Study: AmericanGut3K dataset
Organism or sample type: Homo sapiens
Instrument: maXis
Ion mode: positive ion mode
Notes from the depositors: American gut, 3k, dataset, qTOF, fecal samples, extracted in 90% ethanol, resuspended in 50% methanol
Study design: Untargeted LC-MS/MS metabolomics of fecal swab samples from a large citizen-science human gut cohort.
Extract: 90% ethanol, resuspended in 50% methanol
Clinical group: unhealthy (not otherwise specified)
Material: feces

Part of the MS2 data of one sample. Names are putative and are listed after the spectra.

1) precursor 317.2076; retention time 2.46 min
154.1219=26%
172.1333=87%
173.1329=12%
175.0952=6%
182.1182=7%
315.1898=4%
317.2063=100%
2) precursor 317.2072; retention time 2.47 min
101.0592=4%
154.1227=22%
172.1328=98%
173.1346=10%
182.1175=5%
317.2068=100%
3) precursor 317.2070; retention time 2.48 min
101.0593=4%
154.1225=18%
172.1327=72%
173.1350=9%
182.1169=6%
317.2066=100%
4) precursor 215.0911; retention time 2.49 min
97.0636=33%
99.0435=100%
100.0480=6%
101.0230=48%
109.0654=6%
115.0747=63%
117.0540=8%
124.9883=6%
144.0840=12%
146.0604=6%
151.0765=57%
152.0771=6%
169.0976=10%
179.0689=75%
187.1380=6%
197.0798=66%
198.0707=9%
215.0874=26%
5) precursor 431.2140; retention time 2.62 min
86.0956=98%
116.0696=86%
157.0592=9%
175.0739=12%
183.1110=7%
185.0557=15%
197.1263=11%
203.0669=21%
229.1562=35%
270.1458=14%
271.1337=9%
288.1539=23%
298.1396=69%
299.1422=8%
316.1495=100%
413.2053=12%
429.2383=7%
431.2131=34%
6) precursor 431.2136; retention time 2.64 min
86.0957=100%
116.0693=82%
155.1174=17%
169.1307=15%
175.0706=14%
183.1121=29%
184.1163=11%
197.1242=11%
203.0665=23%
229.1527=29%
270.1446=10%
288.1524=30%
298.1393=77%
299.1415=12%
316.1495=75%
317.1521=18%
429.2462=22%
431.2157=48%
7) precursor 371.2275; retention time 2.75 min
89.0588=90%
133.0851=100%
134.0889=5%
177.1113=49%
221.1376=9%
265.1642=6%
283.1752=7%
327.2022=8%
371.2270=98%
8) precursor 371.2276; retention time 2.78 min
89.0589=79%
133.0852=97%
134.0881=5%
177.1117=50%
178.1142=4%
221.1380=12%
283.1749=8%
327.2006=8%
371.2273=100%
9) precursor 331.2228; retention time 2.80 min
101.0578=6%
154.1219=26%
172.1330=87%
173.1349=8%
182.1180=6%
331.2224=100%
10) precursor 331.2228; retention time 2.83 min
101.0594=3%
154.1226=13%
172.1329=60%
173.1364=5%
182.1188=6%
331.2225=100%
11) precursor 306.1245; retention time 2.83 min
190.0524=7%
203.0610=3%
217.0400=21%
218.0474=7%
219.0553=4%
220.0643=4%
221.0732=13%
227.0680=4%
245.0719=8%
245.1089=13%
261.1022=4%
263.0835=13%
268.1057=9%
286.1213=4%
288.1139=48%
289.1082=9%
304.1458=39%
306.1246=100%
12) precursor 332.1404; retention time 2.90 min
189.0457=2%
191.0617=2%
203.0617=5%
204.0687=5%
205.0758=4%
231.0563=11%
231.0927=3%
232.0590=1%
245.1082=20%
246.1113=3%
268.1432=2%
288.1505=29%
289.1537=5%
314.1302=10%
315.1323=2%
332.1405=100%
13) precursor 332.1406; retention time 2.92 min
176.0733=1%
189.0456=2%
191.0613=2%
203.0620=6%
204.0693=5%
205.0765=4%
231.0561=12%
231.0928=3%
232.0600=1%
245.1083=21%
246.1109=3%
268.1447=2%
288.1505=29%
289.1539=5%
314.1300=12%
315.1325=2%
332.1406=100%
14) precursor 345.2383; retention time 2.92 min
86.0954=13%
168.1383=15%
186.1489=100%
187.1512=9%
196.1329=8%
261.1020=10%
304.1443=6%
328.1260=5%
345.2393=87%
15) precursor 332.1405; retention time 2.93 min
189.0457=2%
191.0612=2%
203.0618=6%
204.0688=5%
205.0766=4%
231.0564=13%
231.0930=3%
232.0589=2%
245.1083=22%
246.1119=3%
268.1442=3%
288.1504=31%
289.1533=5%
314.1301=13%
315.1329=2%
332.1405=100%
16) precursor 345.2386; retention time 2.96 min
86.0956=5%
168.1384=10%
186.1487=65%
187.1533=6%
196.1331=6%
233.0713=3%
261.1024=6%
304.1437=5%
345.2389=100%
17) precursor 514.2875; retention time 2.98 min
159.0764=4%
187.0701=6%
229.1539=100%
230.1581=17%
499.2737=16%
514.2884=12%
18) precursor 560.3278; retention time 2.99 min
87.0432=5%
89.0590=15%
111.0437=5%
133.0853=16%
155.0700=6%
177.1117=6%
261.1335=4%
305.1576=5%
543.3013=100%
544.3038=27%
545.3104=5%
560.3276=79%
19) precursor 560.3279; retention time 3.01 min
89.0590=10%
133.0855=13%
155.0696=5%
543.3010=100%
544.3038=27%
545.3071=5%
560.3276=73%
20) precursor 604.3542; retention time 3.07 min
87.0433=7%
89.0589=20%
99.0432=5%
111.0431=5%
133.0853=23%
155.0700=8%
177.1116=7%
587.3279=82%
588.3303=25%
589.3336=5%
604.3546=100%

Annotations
1 (317.2076): C15H29N2O5+; most likely C15H28N2O5 as [M+H]+. No structure assigned. Likely class: Carboxylic acids and derivatives.
Candidates for C15H28N2O5 [M+H]+, with the chance of each: CC(C)C(NC(=O)C(NCCCCC(=O)O)C(C)C)C(=O)O (in silico): 0.15; something else: 0.85
Peak formulas, by exact mass: 154.1219 C9H16NO+; 172.1333 C9H18NO2+; 173.1329 C13H17+; 175.0952 C8H15O4+; 317.2063 precursor
2 (317.2072): C15H29N2O5+; most likely C15H28N2O5 as [M+H]+. No structure assigned. Likely class: Carboxylic acids and derivatives.
Candidates for C15H28N2O5 [M+H]+, with the chance of each: CC(C)C(NC(=O)C(NCCCCC(=O)O)C(C)C)C(=O)O (in silico): 0.15; something else: 0.85
Peak formulas, by exact mass: 101.0592 C5H9O2+; 154.1227 C9H16NO+; 172.1328 C9H18NO2+; 182.1175 C10H16NO2+; 317.2068 precursor
3 (317.2070): C15H29N2O5+; most likely C15H28N2O5 as [M+H]+. No structure assigned. Likely class: Carboxylic acids and derivatives.
Candidates for C15H28N2O5 [M+H]+, with the chance of each: CC(C)C(NC(=O)C(NCCCCC(=O)O)C(C)C)C(=O)O (in silico): 0.15; something else: 0.85
Peak formulas, by exact mass: 101.0593 C5H9O2+; 154.1225 C9H16NO+; 172.1327 C9H18NO2+; 182.1169 C10H16NO2+; 317.2066 precursor
4 (215.0911): C10H15O5+; most likely C10H14O5 as [M+H]+. No structure assigned.
Candidates for C10H14O5 [M+H]+, with the chance of each: 5-(2-methyl-5-oxooxolan-2-yl)-4-oxopentanoic acid, CC1(CC(=O)CCC(=O)O)CCC(=O)O1: 0.07; CC(=O)CCC(=O)CC(=O)CCC(=O)O (in silico): 0.05; something else: 0.88
Peak formulas, by exact mass: 97.0636 C6H9O+; 99.0435 C5H7O2+; 101.0230 C4H5O3+; 109.0654 C7H9O+; 115.0747 C6H11O2+; 117.0540 C5H9O3+ (loss of C5H6O2); 179.0689 C10H11O3+ (loss of 2 H2O); 197.0798 C10H13O4+ (loss of H2O)
5 (431.2140): C18H31N4O8+; most likely C18H30N4O8 as [M+H]+. No structure assigned.
Candidates for C18H30N4O8 [M+H]+, with the chance of each: CC(C)CC(NC(=O)C(CO)NC(=O)C(N)CC(=O)O)C(=O)N1CCCC1C(=O)O (in silico): 0.05; CCC(C)C(NC(=O)C(CO)NC(=O)C(N)CC(=O)O)C(=O)N1CCCC1C(=O)O (in silico): 0.05; something else: 0.90
Peak formulas, by exact mass: 86.0956 C5H12N+; 116.0696 C5H10NO2+; 185.0557 C7H9N2O4+; 203.0669 C7H11N2O5+; 229.1562 C14H19N3+•; 288.1539 C12H22N3O5+; 298.1396 C13H20N3O5+; 316.1495 C13H22N3O6+; 431.2131 precursor
6 (431.2136): C18H31N4O8+; most likely C18H30N4O8 as [M+H]+. No structure assigned. Likely class: Polypeptides.
Candidates for C18H30N4O8 [M+H]+, with the chance of each: CC(C)CC(NC(=O)C(CO)NC(=O)C(N)CC(=O)O)C(=O)N1CCCC1C(=O)O (in silico): 0.05; CCC(C)C(NC(=O)C(CO)NC(=O)C(N)CC(=O)O)C(=O)N1CCCC1C(=O)O (in silico): 0.05; something else: 0.90
Peak formulas, by exact mass: 86.0957 C5H12N+; 155.1174 C8H15N2O+; 175.0706 C6H11N2O4+; 183.1121 C9H15N2O2+; 197.1242 C5H17N4O4+; 203.0665 C7H11N2O5+; 270.1446 C12H20N3O4+; 298.1393 C13H20N3O5+; 316.1495 C13H22N3O6+; 431.2157 precursor
7 (371.2275): The ion is C16H35O9+. Likely class: Organooxygen compounds.
Peak formulas, by exact mass: 89.0588 C4H9O2+; 133.0851 C6H13O3+; 177.1113 C8H17O4+; 221.1376 C10H21O5+; 265.1642 C12H25O6+; 283.1752 C12H27O7+ (loss of C4H8O2); 327.2022 C14H31O8+ (loss of C2H4O); 371.2270 precursor
8 (371.2276): The ion is C16H35O9+. Likely class: Organooxygen compounds.
Peak formulas, by exact mass: 89.0589 C4H9O2+; 133.0852 C6H13O3+; 177.1117 C8H17O4+; 221.1380 C10H21O5+; 283.1749 C12H27O7+ (loss of C4H8O2); 327.2006 C14H31O8+ (loss of C2H4O); 371.2273 precursor
9 (331.2228): C16H31N2O5+; most likely C16H30N2O5 as [M+H]+. No structure assigned. Likely class: Carboxylic acids and derivatives.
Peak formulas, by exact mass: 154.1219 C9H16NO+; 172.1330 C9H18NO2+; 182.1180 C10H16NO2+; 331.2224 precursor
10 (331.2228): C16H31N2O5+; most likely C16H30N2O5 as [M+H]+. No structure assigned. Likely class: Carboxylic acids and derivatives.
Peak formulas, by exact mass: 101.0594 C5H9O2+; 154.1226 C9H16NO+; 172.1329 C9H18NO2+; 331.2225 precursor
11 (306.1245): C15H17FN3O3+; most likely C15H16FN3O3 as [M+H]+. No structure assigned. Likely class: Quinolines and derivatives.
Candidates for C15H16FN3O3 [M+H]+, with the chance of each: NCCNc1cc2c(cc1F)c(=O)c(C(=O)O)cn2C1CC1: 0.39; NCCN(F)c1ccc2c(=O)c(C(=O)O)cn(C3CC3)c2c1: 0.08; something else: 0.53
Peak formulas, by exact mass: 217.0400 C11H6FN2O2+ (loss of C4H11NO); 218.0474 C11H7FN2O2+•; 219.0553 C11H8FN2O2+ (loss of C4H9NO); 245.0719 C13H10FN2O2+ (loss of C2H7NO); 245.1089 C14H14FN2O+ (loss of CH3NO2); 261.1022 C14H14FN2O2+ (loss of CH3NO); 263.0835 C13H12FN2O3+ (loss of C2H5N); 288.1139 C15H15FN3O2+ (loss of H2O); 306.1246 precursor
12 (332.1404): The ion is C17H19FN3O3+. Likely class: Quinolines and derivatives.
Peak formulas, by exact mass: 189.0457 C10H6FN2O+; 191.0617 C10H8FN2O+; 203.0617 C11H8FN2O+; 231.0563 C12H8FN2O2+; 231.0927 C13H12FN2O+; 245.1082 C14H14FN2O+ (loss of C3H5NO2); 268.1432 C16H18N3O+ (loss of CHFO2); 288.1505 C16H19FN3O+ (loss of CO2); 314.1302 C17H17FN3O2+ (loss of H2O); 332.1405 precursor
13 (332.1406): The ion is C17H19FN3O3+. Likely class: Quinolines and derivatives.
Peak formulas, by exact mass: 189.0456 C10H6FN2O+; 191.0613 C10H8FN2O+; 203.0620 C11H8FN2O+; 204.0693 C11H9FN2O+•; 231.0561 C12H8FN2O2+; 231.0928 C13H12FN2O+; 245.1083 C14H14FN2O+ (loss of C3H5NO2); 288.1505 C16H19FN3O+ (loss of CO2); 314.1300 C17H17FN3O2+ (loss of H2O); 332.1406 precursor
14 (345.2383): C17H33N2O5+; most likely C17H32N2O5 as [M+H]+. No structure assigned. Likely class: Carboxylic acids and derivatives.
Peak formulas, by exact mass: 86.0954 C5H12N+; 168.1383 C10H18NO+; 186.1489 C10H20NO2+; 196.1329 C11H18NO2+; 345.2393 precursor
15 (332.1405): The ion is C17H19FN3O3+. Likely class: Quinolines and derivatives.
Peak formulas, by exact mass: 189.0457 C10H6FN2O+; 191.0612 C10H8FN2O+; 203.0618 C11H8FN2O+; 231.0564 C12H8FN2O2+; 231.0930 C13H12FN2O+; 245.1083 C14H14FN2O+ (loss of C3H5NO2); 288.1504 C16H19FN3O+ (loss of CO2); 314.1301 C17H17FN3O2+ (loss of H2O); 332.1405 precursor
16 (345.2386): C17H33N2O5+; most likely C17H32N2O5 as [M+H]+. No structure assigned. Likely class: Carboxylic acids and derivatives.
Peak formulas, by exact mass: 86.0956 C5H12N+; 168.1384 C10H18NO+; 186.1487 C10H20NO2+; 196.1331 C11H18NO2+; 345.2389 precursor
17 (514.2875): C23H40N5O8+; most likely C23H39N5O8 as [M+H]+. No structure assigned.
Peak formulas, by exact mass: 159.0764 C6H11N2O3+; 187.0701 C7H11N2O4+; 229.1539 C11H21N2O3+; 514.2884 precursor
18 (560.3278): C24H50NO13+; most likely C24H46O13 as [M+NH4]+. No structure assigned.
Peak formulas, by exact mass: 87.0432 C4H7O2+; 89.0590 C4H9O2+; 111.0437 C6H7O2+; 133.0853 C6H13O3+; 155.0700 C8H11O3+; 177.1117 C8H17O4+; 261.1335 C12H21O6+; 305.1576 C14H25O7+; 543.3013 C24H47O13+ (loss of NH3); 560.3276 precursor
19 (560.3279): C24H50NO13+; most likely C24H46O13 as [M+NH4]+. No structure assigned.
Peak formulas, by exact mass: 89.0590 C4H9O2+; 133.0855 C6H13O3+; 155.0696 C8H11O3+; 543.3010 C24H47O13+ (loss of NH3); 560.3276 precursor
20 (604.3542): C26H54NO14+; most likely C26H50O14 as [M+NH4]+. No structure assigned.
Peak formulas, by exact mass: 87.0433 C4H7O2+; 89.0589 C4H9O2+; 99.0432 C5H7O2+; 111.0431 C6H7O2+; 133.0853 C6H13O3+; 155.0700 C8H11O3+; 177.1116 C8H17O4+; 587.3279 C26H51O14+ (loss of NH3); 604.3546 precursor
